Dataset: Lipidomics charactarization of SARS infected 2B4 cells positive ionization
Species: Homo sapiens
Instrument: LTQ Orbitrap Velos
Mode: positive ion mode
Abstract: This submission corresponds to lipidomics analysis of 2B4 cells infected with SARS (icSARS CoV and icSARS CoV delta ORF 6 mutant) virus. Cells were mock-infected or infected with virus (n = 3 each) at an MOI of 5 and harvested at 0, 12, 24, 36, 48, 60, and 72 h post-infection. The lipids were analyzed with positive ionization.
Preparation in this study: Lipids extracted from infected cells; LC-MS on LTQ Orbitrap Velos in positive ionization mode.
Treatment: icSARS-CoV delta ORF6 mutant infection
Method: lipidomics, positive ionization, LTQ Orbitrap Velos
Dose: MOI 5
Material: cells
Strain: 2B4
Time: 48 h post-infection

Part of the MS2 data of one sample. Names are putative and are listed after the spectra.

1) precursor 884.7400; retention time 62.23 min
peak 95.0854 / 0.026
peak 107.0857 / 0.011
peak 109.1010 / 0.020
peak 121.1003 / 0.014
peak 123.1178 / 0.010
peak 124.9994 / 0.014
peak 184.0730 / 1.000 C5H15NO4P+
peak 185.0767 / 0.180
peak 186.0777 / 0.055
peak 197.0806 / 0.323 C10H13O4+
peak 198.0837 / 0.103
peak 199.0867 / 0.029
peak 283.0188 / 0.035
peak 797.4827 / 0.013
2) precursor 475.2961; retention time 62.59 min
peak 90.8963 / 0.014
peak 91.0573 / 0.032
peak 134.8873 / 0.013
peak 251.0462 / 0.070 C12H12O4P+
peak 265.1936 / 0.013
peak 307.1086 / 0.520 C16H20O4P+ (C12H24 lost)
peak 363.1711 / 1.000 C20H28O4P+ (C8H16 lost)
peak 419.2341 / 0.347 C24H36O4P+ (C4H8 lost)
peak 455.7928 / 0.015
3) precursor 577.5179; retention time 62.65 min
peak 93.0700 / 0.111 C7H9+
peak 95.0856 / 1.000 C7H11+
peak 97.1012 / 0.449 C7H13+
peak 99.0802 / 0.025
peak 107.0856 / 0.124 C8H11+
peak 109.1012 / 0.666 C8H13+
peak 111.0805 / 0.026
peak 111.1168 / 0.228 C8H15+
peak 113.0959 / 0.028
peak 121.1012 / 0.392 C9H13+
peak 123.1168 / 0.361 C9H15+
peak 125.1326 / 0.038
peak 135.1169 / 0.388 C10H15+
peak 137.1324 / 0.147 C10H17+
peak 139.1113 / 0.037
peak 149.1324 / 0.201 C11H17+
peak 151.1482 / 0.080 C11H19+
peak 153.1274 / 0.049 C10H17O+
peak 163.1478 / 0.066 C12H19+
peak 165.1638 / 0.065 C12H21+
peak 177.1638 / 0.035
peak 191.1787 / 0.025
peak 219.2094 / 0.031
peak 237.2201 / 0.033
peak 239.2370 / 0.130 C16H31O+
peak 247.2421 / 0.111 C18H31+
peak 265.2521 / 0.240 C18H33O+
peak 577.5195 / 0.966 precursor
4) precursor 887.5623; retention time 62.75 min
peak 95.0856 / 0.021
peak 97.1007 / 0.010
peak 184.0733 / 0.195 C9H12O4+•
peak 185.0772 / 0.035
peak 248.9865 / 0.011
peak 265.0088 / 0.046 C6H11NaO8P+
peak 265.2532 / 0.018
peak 281.1114 / 0.010
peak 283.0187 / 1.000 C6H13NaO9P+
peak 335.3867 / 0.011
peak 605.5500 / 0.163
peak 627.5326 / 0.027
peak 645.5455 / 0.013
5) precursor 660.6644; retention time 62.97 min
peak 95.0856 / 0.015
peak 121.1012 / 0.011
peak 252.2686 / 0.021
peak 264.2684 / 0.183 C18H34N+
peak 280.2997 / 0.121 C19H38N+
peak 282.2790 / 0.022
peak 292.2997 / 1.000 C20H38N+
peak 310.3102 / 0.137 C20H40NO+
peak 368.3880 / 0.019
6) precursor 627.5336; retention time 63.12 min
peak 91.0542 / 0.202 C7H7+
peak 93.0699 / 0.111 C7H9+
peak 95.0856 / 0.427 C7H11+
peak 97.1012 / 0.142 C7H13+
peak 105.0699 / 0.170 C8H9+
peak 107.0855 / 0.078 C8H11+
peak 109.1012 / 0.243 C8H13+
peak 111.1167 / 0.071 C8H15+
peak 117.0696 / 0.087 C9H9+
peak 119.0854 / 0.281 C9H11+
peak 121.1012 / 0.132 C9H13+
peak 123.1168 / 0.135 C9H15+
peak 131.0854 / 0.083 C10H11+
peak 133.1010 / 0.189 C10H13+
peak 135.1168 / 0.061 C10H15+
peak 137.1322 / 0.048 C10H17+
peak 145.1014 / 0.055 C11H13+
peak 147.1166 / 0.110 C11H15+
peak 157.1013 / 0.057 C12H13+
peak 159.1163 / 0.039
peak 161.1319 / 0.056 C12H17+
peak 171.1166 / 0.055 C13H15+
peak 175.1482 / 0.043 C13H19+
peak 203.1789 / 0.163 C15H23+
peak 269.2261 / 0.045 C20H29+
peak 341.3044 / 1.000 C21H41O3+
peak 395.3149 / 0.093 C24H43O4+
peak 627.5343 / 0.211 precursor
7) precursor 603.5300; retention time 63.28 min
peak 93.0700 / 0.223 C7H9+
peak 95.0856 / 1.000 C7H11+
peak 97.0649 / 0.052 C6H9O+
peak 97.1012 / 0.491 C7H13+
peak 107.0855 / 0.176 C8H11+
peak 109.1011 / 0.661 C8H13+
peak 111.0804 / 0.042 C7H11O+
peak 111.1168 / 0.255 C8H15+
peak 121.1012 / 0.603 C9H13+
peak 123.1168 / 0.334 C9H15+
peak 125.1323 / 0.043 C9H17+
peak 133.1011 / 0.065 C10H13+
peak 135.1167 / 0.541 C10H15+
peak 137.1323 / 0.144 C10H17+
peak 139.1116 / 0.057 C9H15O+
peak 147.1167 / 0.052 C11H15+
peak 149.1324 / 0.284 C11H17+
peak 151.1481 / 0.100 C11H19+
peak 153.1274 / 0.079 C10H17O+
peak 163.1480 / 0.131 C12H19+
peak 165.1637 / 0.078 C12H21+
peak 177.1641 / 0.045 C13H21+
peak 247.2418 / 0.152 C18H31+
peak 263.2366 / 0.055 C18H31O+
peak 265.2521 / 0.328 C18H33O+
peak 333.1696 / 0.045
peak 341.3045 / 0.081 C21H41O3+
peak 603.5336 / 0.821 precursor
8) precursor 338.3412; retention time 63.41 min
peak 95.0856 / 0.180 C7H11+
peak 97.0648 / 0.060 C6H9O+
peak 97.1013 / 0.258 C7H13+
peak 100.0758 / 0.085 C5H10NO+
peak 107.0856 / 0.052 C8H11+
peak 109.1013 / 0.148 C8H13+
peak 111.0805 / 0.077 C7H11O+
peak 111.1169 / 0.163 C8H15+
peak 114.0914 / 0.153 C6H12NO+
peak 121.1013 / 0.122 C9H13+
peak 123.1169 / 0.113 C9H15+
peak 125.0962 / 0.079 C8H13O+
peak 125.1325 / 0.063 C9H17+
peak 128.1070 / 0.130 C7H14NO+
peak 135.1168 / 0.202 C10H15+
peak 137.1326 / 0.054 C10H17+
peak 139.1118 / 0.072 C9H15O+ (C13H29N lost)
peak 142.1226 / 0.092 C8H16NO+ (C14H28 lost)
peak 149.1325 / 0.184 C11H17+ (C11H27NO lost)
peak 153.1272 / 0.058 C10H17O+ (C12H27N lost)
peak 156.1382 / 0.080 C9H18NO+ (C13H26 lost)
peak 163.1480 / 0.108 C12H19+ (C10H25NO lost)
peak 170.1539 / 0.056 C10H20NO+ (C12H24 lost)
peak 177.1637 / 0.079 C13H21+ (C9H23NO lost)
peak 184.1696 / 0.057 C11H22NO+ (C11H22 lost)
peak 303.3046 / 0.446 C22H39+ (H2O + NH3 lost)
peak 321.3154 / 0.424 C22H41O+ (NH3 lost)
peak 338.3416 / 1.000 precursor
9) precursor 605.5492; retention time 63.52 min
peak 93.0700 / 0.129 C7H9+
peak 95.0856 / 1.000 C7H11+
peak 97.0649 / 0.043 C6H9O+
peak 97.1012 / 0.565 C7H13+
peak 99.1170 / 0.024
peak 107.0857 / 0.096 C8H11+
peak 109.1012 / 0.656 C8H13+
peak 111.0810 / 0.025
peak 111.1168 / 0.281 C8H15+
peak 121.1012 / 0.396 C9H13+
peak 123.1167 / 0.360 C9H15+
peak 125.1319 / 0.050 C9H17+
peak 135.1168 / 0.360 C10H15+
peak 137.1324 / 0.135 C10H17+
peak 139.1122 / 0.024
peak 149.1325 / 0.242 C11H17+
peak 151.1479 / 0.110 C11H19+
peak 153.1273 / 0.060 C10H17O+
peak 163.1482 / 0.100 C12H19+
peak 165.1636 / 0.080 C12H21+
peak 177.1644 / 0.026
peak 179.1794 / 0.031
peak 191.1793 / 0.035
peak 247.2417 / 0.128 C18H31+
peak 249.2572 / 0.040 C18H33+
peak 265.2523 / 0.281 C18H33O+
peak 267.2681 / 0.088 C18H35O+
peak 605.5502 / 0.980 precursor
10) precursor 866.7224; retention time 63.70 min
peak 91.0543 / 0.085 C7H7+
peak 93.0699 / 0.100 C7H9+
peak 95.0854 / 0.348 C7H11+
peak 97.1008 / 0.100 C7H13+
peak 109.1009 / 0.211 C8H13+
peak 119.0853 / 0.130 C9H11+
peak 121.1008 / 0.189 C9H13+
peak 123.1164 / 0.159 C9H15+
peak 129.0697 / 0.077 C10H9+
peak 131.0852 / 0.153 C10H11+
peak 133.1011 / 0.086 C10H13+
peak 135.1165 / 0.151 C10H15+
peak 145.1009 / 0.091 C11H13+
peak 146.9815 / 0.189
peak 149.1324 / 0.086 C11H17+
peak 171.1162 / 0.079 C13H15+
peak 184.0730 / 0.220 C9H12O4+•
peak 219.2106 / 0.075 C16H27+
peak 285.2418 / 0.086 C17H33O3+
peak 311.2353 / 0.089
peak 521.4557 / 1.000 C33H61O4+
peak 595.4730 / 0.161 C39H63O4+
peak 621.4867 / 0.127 C41H65O4+
peak 661.6465 / 0.087 C44H85O3+
peak 682.6428 / 0.094
peak 683.6487 / 0.608 C50H83+ (C5H13NO6 lost)
peak 807.6360 / 0.232
peak 866.7305 / 0.095 precursor
11) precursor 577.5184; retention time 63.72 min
peak 93.0699 / 0.151 C7H9+
peak 95.0855 / 1.000 C7H11+
peak 97.0650 / 0.030
peak 97.1011 / 0.388 C7H13+
peak 99.0802 / 0.018
peak 107.0855 / 0.161 C8H11+
peak 109.1011 / 0.595 C8H13+
peak 111.0804 / 0.049 C7H11O+
peak 111.1167 / 0.146 C8H15+
peak 113.0957 / 0.031
peak 121.1011 / 0.369 C9H13+
peak 123.1166 / 0.239 C9H15+
peak 125.0959 / 0.024
peak 125.1322 / 0.028
peak 135.1167 / 0.301 C10H15+
peak 137.1323 / 0.079 C10H17+
peak 139.1115 / 0.023
peak 149.1323 / 0.146 C11H17+
peak 151.1478 / 0.039
peak 153.1271 / 0.028
peak 163.1479 / 0.052 C12H19+
peak 165.1634 / 0.050 C12H21+
peak 167.1423 / 0.015
peak 177.1635 / 0.032
peak 219.2116 / 0.026
peak 239.2369 / 0.025
peak 247.2412 / 0.046 C18H31+
peak 265.2525 / 0.060 C18H33O+
12) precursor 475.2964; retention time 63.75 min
peak 91.0572 / 0.039
peak 95.0854 / 0.028
peak 101.1217 / 0.014
peak 101.1266 / 0.013
peak 149.0234 / 0.033
peak 151.0677 / 0.014
peak 179.0230 / 0.016
peak 179.9651 / 0.016
peak 206.1576 / 0.022
peak 251.0464 / 0.082 C12H12O4P+
peak 307.1086 / 0.499 C16H20O4P+ (C12H24 lost)
peak 363.1712 / 1.000 C20H28O4P+ (C8H16 lost)
peak 419.1047 / 0.037
peak 419.2333 / 0.431 C24H36O4P+ (C4H8 lost)
peak 423.1353 / 0.017
peak 448.7749 / 0.016
peak 463.7742 / 0.020
13) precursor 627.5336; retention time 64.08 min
peak 91.0542 / 0.191 C7H7+
peak 93.0700 / 0.137 C7H9+
peak 95.0855 / 0.363 C7H11+
peak 97.1012 / 0.131 C7H13+
peak 105.0698 / 0.144 C8H9+
peak 107.0854 / 0.070 C8H11+
peak 109.1010 / 0.207 C8H13+
peak 111.1169 / 0.068 C8H15+
peak 117.0699 / 0.088 C9H9+
peak 119.0855 / 0.253 C9H11+
peak 121.1012 / 0.097 C9H13+
peak 123.1167 / 0.130 C9H15+
peak 131.0853 / 0.100 C10H11+
peak 133.1010 / 0.204 C10H13+
peak 135.1168 / 0.061 C10H15+
peak 137.1321 / 0.055 C10H17+
peak 145.1008 / 0.065 C11H13+
peak 147.1167 / 0.106 C11H15+
peak 157.1005 / 0.057 C12H13+
peak 161.1324 / 0.041 C12H17+
peak 171.1170 / 0.045 C13H15+
peak 203.1793 / 0.175 C15H23+
peak 267.2677 / 0.051 C18H35O+
peak 269.2265 / 0.056 C20H29+
peak 339.2888 / 0.043 C21H39O3+
peak 341.3045 / 1.000 C21H41O3+
peak 395.3152 / 0.082 C24H43O4+
peak 627.5350 / 0.223 precursor
14) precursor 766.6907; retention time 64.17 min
peak 95.0855 / 0.210 C7H11+
peak 97.1012 / 0.083 C7H13+
peak 109.1011 / 0.190 C8H13+
peak 111.1168 / 0.067 C8H15+
peak 121.1011 / 0.069 C9H13+
peak 123.1167 / 0.120 C9H15+
peak 135.1168 / 0.066 C10H15+
peak 137.1324 / 0.063 C10H17+
peak 146.9818 / 0.047
peak 149.1326 / 0.040
peak 151.1479 / 0.024
peak 183.1742 / 0.082 C12H23O+
peak 184.0732 / 0.545
peak 211.2055 / 0.145 C14H27O+
peak 219.2109 / 0.024
peak 237.2208 / 0.075 C16H29O+
peak 247.2421 / 0.024
peak 265.2521 / 0.082 C18H33O+
peak 285.2422 / 0.032
peak 467.4090 / 0.470 C29H55O4+
peak 493.4245 / 0.195 C31H57O4+
peak 495.4404 / 0.472 C31H59O4+
peak 507.4390 / 0.023
peak 521.4559 / 1.000 C33H61O4+
peak 549.4872 / 0.468 C35H65O4+
peak 577.5188 / 0.071 C37H69O4+ (C10H23NO2 lost)
peak 625.5156 / 0.033
peak 707.4960 / 0.024
15) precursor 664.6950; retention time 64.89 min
peak 97.1012 / 0.035
peak 111.1168 / 0.020
peak 184.0733 / 0.011
peak 268.2998 / 0.146 C18H38N+
peak 296.3309 / 1.000 C20H42N+
peak 314.3413 / 0.040 C20H44NO+
peak 368.3883 / 0.331 C24H50NO+
peak 396.4195 / 0.048 C26H54NO+
peak 496.2690 / 0.019
peak 646.6855 / 0.150 C44H88NO+ (H2O lost)
16) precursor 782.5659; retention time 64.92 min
peak 95.0855 / 0.034
peak 97.1010 / 0.013
peak 109.1010 / 0.029
peak 111.1168 / 0.013
peak 123.1167 / 0.020
peak 124.9999 / 0.011
peak 137.1321 / 0.011
peak 146.9816 / 0.372 C2H5NaO4P+
peak 184.0731 / 1.000
peak 197.0806 / 0.026
peak 239.2370 / 0.014
peak 264.2679 / 0.011
peak 467.2535 / 0.016
peak 495.4395 / 0.012
peak 509.4554 / 0.064
peak 510.4602 / 0.010
peak 511.4626 / 0.010
peak 523.4713 / 0.057
peak 537.4871 / 0.054
peak 551.5015 / 0.014
peak 577.5184 / 0.148
peak 599.5004 / 0.281
peak 723.4929 / 0.047 C39H73NaO8P+ (C3H9N lost)
17) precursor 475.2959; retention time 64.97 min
peak 91.0576 / 0.066
peak 95.0853 / 0.030
peak 97.1016 / 0.030
peak 98.0607 / 0.017
peak 136.9994 / 0.027
peak 149.0226 / 0.024
peak 156.8703 / 0.018
peak 163.1492 / 0.023
peak 195.2041 / 0.019
peak 251.0466 / 0.087 C12H12O4P+
peak 307.1089 / 0.480 C16H20O4P+ (C12H24 lost)
peak 312.7775 / 0.019
peak 363.1714 / 1.000 C20H28O4P+ (C8H16 lost)
peak 387.2594 / 0.022
peak 419.2337 / 0.816 C24H36O4P+ (C4H8 lost)
18) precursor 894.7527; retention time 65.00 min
peak 91.0539 / 0.138 C7H7+
peak 93.0697 / 0.143 C7H9+
peak 95.0855 / 0.481 C7H11+
peak 97.1014 / 0.164 C7H13+
peak 107.0851 / 0.102 C8H11+
peak 109.1011 / 0.326 C8H13+
peak 119.0850 / 0.189 C9H11+
peak 121.1012 / 0.289 C9H13+
peak 123.1163 / 0.128 C9H15+
peak 131.0853 / 0.243 C10H11+
peak 135.1169 / 0.200 C10H15+
peak 145.1005 / 0.109 C11H13+
peak 149.1320 / 0.133 C11H17+
peak 159.1168 / 0.141 C12H15+
peak 161.1318 / 0.105 C12H17+
peak 171.1156 / 0.116
peak 173.1319 / 0.120 C13H17+
peak 184.0720 / 0.124
peak 185.1315 / 0.104 C14H17+
peak 201.1631 / 0.153 C15H21+
peak 211.2052 / 0.136 C14H27O+
peak 265.2531 / 0.157 C18H33O+
peak 285.2428 / 0.140 C17H33O3+
peak 339.2903 / 0.148 C21H39O3+
peak 549.4865 / 1.000 C35H65O4+
peak 575.5003 / 0.134
peak 595.4702 / 0.210 C39H63O4+
peak 649.5163 / 0.091 C43H69O4+
19) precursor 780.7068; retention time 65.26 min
peak 95.0855 / 0.517 C7H11+
peak 97.1011 / 0.221 C7H13+
peak 109.1011 / 0.373 C8H13+
peak 111.1169 / 0.135 C8H15+
peak 121.1012 / 0.183 C9H13+
peak 123.1169 / 0.256 C9H15+
peak 135.1168 / 0.188 C10H15+
peak 137.1326 / 0.130 C10H17+
peak 146.9818 / 0.115
peak 149.1323 / 0.071 C11H17+
peak 183.1740 / 0.066 C12H23O+
peak 184.0732 / 0.398
peak 211.2055 / 0.196 C14H27O+
peak 239.2366 / 0.077 C16H31O+
peak 251.2366 / 0.095 C17H31O+
peak 285.2421 / 0.067 C17H33O3+
peak 481.4249 / 0.235 C30H57O4+
peak 495.4404 / 0.563 C31H59O4+
peak 507.4400 / 0.446 C32H59O4+
peak 509.4558 / 0.581 C32H61O4+
peak 521.4557 / 0.446 C33H61O4+
peak 523.4723 / 0.159 C33H63O4+
peak 535.4711 / 1.000 C34H63O4+
peak 537.4849 / 0.068
peak 549.4875 / 0.141 C35H65O4+
peak 563.5031 / 0.338 C36H67O4+
peak 577.5219 / 0.075
peak 597.4835 / 0.070
20) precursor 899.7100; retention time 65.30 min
peak 95.0855 / 0.023 C7H11+
peak 119.8395 / 0.013
peak 123.1166 / 0.017 C9H15+
peak 128.1242 / 0.011
peak 139.1262 / 0.012
peak 145.1001 / 0.013
peak 184.0727 / 0.045 C9H12O4+•
peak 242.8151 / 0.014
peak 264.9588 / 0.012
peak 272.0299 / 0.011
peak 283.0187 / 0.012
peak 297.8652 / 0.013
peak 339.3345 / 0.013
peak 351.2290 / 0.108 C22H32NaO2+
peak 389.4799 / 0.012
peak 454.5452 / 0.011
peak 549.4866 / 0.177
peak 571.4683 / 0.167 C35H64NaO4+
peak 581.2904 / 0.012
peak 595.4732 / 0.040 C39H63O4+
peak 617.4520 / 0.082 C39H62NaO4+
peak 621.4875 / 0.025
peak 623.5027 / 0.045
peak 643.4691 / 0.110 C41H64NaO4+
peak 645.4827 / 0.118 C41H66NaO4+
peak 649.5203 / 0.042 C43H69O4+
peak 671.4999 / 0.117 C43H68NaO4+
peak 899.7085 / 1.000 precursor
21) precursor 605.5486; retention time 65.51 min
peak 93.0700 / 0.076 C7H9+
peak 95.0855 / 0.654 C7H11+
peak 97.0648 / 0.021
peak 97.1011 / 0.388 C7H13+
peak 107.0855 / 0.066 C8H11+
peak 109.1011 / 0.476 C8H13+
peak 111.0802 / 0.021
peak 111.1168 / 0.196 C8H15+
peak 121.1010 / 0.239 C9H13+
peak 123.1167 / 0.214 C9H15+
peak 125.0952 / 0.025
peak 125.1326 / 0.034 C9H17+
peak 135.1167 / 0.270 C10H15+
peak 137.1323 / 0.099 C10H17+
peak 139.1122 / 0.020
peak 149.1322 / 0.145 C11H17+
peak 151.1479 / 0.078 C11H19+
peak 153.1270 / 0.058 C10H17O+
peak 163.1482 / 0.047 C12H19+
peak 165.1637 / 0.057 C12H21+
peak 177.1612 / 0.027
peak 179.1786 / 0.026 C13H23+
peak 205.1946 / 0.022
peak 247.2414 / 0.121 C18H31+
peak 249.2578 / 0.023
peak 265.2523 / 0.250 C18H33O+
peak 267.2680 / 0.085 C18H35O+
peak 605.5493 / 1.000 precursor
22) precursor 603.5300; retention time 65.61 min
peak 93.0699 / 0.204 C7H9+
peak 95.0855 / 1.000 C7H11+
peak 97.1011 / 0.509 C7H13+
peak 107.0855 / 0.224 C8H11+
peak 109.1010 / 0.759 C8H13+
peak 111.0806 / 0.057 C7H11O+
peak 111.1167 / 0.235 C8H15+
peak 121.1009 / 0.656 C9H13+
peak 123.1166 / 0.351 C9H15+
peak 133.1010 / 0.047 C10H13+
peak 135.1166 / 0.559 C10H15+
peak 137.1320 / 0.135 C10H17+
peak 139.1102 / 0.038
peak 147.1157 / 0.044
peak 149.1321 / 0.252 C11H17+
peak 151.1480 / 0.104 C11H19+
peak 153.1269 / 0.053 C10H17O+
peak 161.1333 / 0.038
peak 163.1476 / 0.160 C12H19+
peak 165.1628 / 0.077 C12H21+
peak 177.1644 / 0.057 C13H21+
peak 247.2414 / 0.241 C18H31+
peak 263.2361 / 0.047 C18H31O+
peak 265.2519 / 0.373 C18H33O+
peak 305.1407 / 0.038
peak 333.1674 / 0.065
peak 341.3058 / 0.071 C21H41O3+
peak 603.5327 / 0.869 precursor

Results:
1 (884.7400): ether phosphatidylcholine; PC O-44:2; C52H102NO7P; [M+H]+. Only the total of carbons and double bonds is known.
2 (475.2961): Ion C28H44O4P+, likely [M+H]+ of C28H43O4P; structure open. Likely class: Organic phosphoric acids and derivatives. (p = 0.99).
Chance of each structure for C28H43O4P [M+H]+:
  bis(2,4-ditert-butylphenyl) hydrogen phosphate, CC(C)(C)c1ccc(OP(=O)(O)Oc2ccc(C(C)(C)C)cc2C(C)(C)C)c(C(C)(C)C)c1 (36%)
  none of these (64%)
3 (577.5179): Composition C37H69O4+; not identified further. Likely class: Glycerolipids. (p = 1.00)
4 (887.5623): Ion C45H85NaO13P+, likely [M+Na]+ of C45H85O13P; structure open. Likely class: Glycerophospholipids. (p = 0.99)
5 (660.6644): Composition C44H86NO2+; not identified further. Likely class: Sphingolipids. (p = 1.00)
6 (627.5336): Ion C41H71O4+, likely [M+H-H2O]+ of C41H72O5; structure open. Likely class: Glycerolipids.
7 (603.5300): Ion C39H71O4+, likely [M+H-H2O]+ of C39H72O5; structure open. Likely class: Glycerolipids.
8 (338.3412): Ion C22H44NO+, likely [M+H]+ of C22H43NO; structure open. Likely class: Fatty Acyls. (p = 0.97)
9 (605.5492): Ion C39H73O4+, likely [M+H-H2O]+ of C39H74O5; structure open. Likely class: Glycerolipids.
10 (866.7224): Composition C55H96NO6+; not identified further. Likely class: Glycerolipids.
11 (577.5184): Composition C37H69O4+; not identified further. Likely class: Glycerolipids.
12 (475.2964): Ion C28H44O4P+, likely [M+H]+ of C28H43O4P; structure open. Likely class: Organic phosphoric acids and derivatives. (p = 0.98).
Chance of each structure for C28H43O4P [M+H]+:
  bis(2,4-ditert-butylphenyl) hydrogen phosphate, CC(C)(C)c1ccc(OP(=O)(O)Oc2ccc(C(C)(C)C)cc2C(C)(C)C)c(C(C)(C)C)c1 (35%)
  none of these (65%)
13 (627.5336): Ion C41H71O4+, likely [M+H-H2O]+ of C41H72O5; structure open. Likely class: Glycerolipids.
14 (766.6907): Lipid: TG 44:1 (C47H88O6, [M+NH4]+).
15 (664.6950): Composition C44H90NO2+; not identified further.
16 (782.5659): Composition C42H82NNaO8P+; not identified further. Likely class: Glycerophospholipids.
17 (475.2959): Ion C28H44O4P+, likely [M+H]+ of C28H43O4P; structure open. Likely class: Organic phosphoric acids and derivatives.
Chance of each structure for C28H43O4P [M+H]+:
  bis(2,4-ditert-butylphenyl) hydrogen phosphate, CC(C)(C)c1ccc(OP(=O)(O)Oc2ccc(C(C)(C)C)cc2C(C)(C)C)c(C(C)(C)C)c1 (35%)
  none of these (65%)
18 (894.7527): [M+NH4]+ of TG 54:7, C57H96O6 (rule-based lipid annotation).
19 (780.7068): [M+NH4]+ of TG 45:1, C48H90O6 (rule-based lipid annotation).
20 (899.7100): Ion formula probably C57H96NaO6+.
21 (605.5486): Ion C39H73O4+, likely [M+H-H2O]+ of C39H74O5; structure open. Likely class: Glycerolipids.
22 (603.5300): Ion C39H71O4+, likely [M+H-H2O]+ of C39H72O5; structure open. Likely class: Glycerolipids. (p = 0.96)
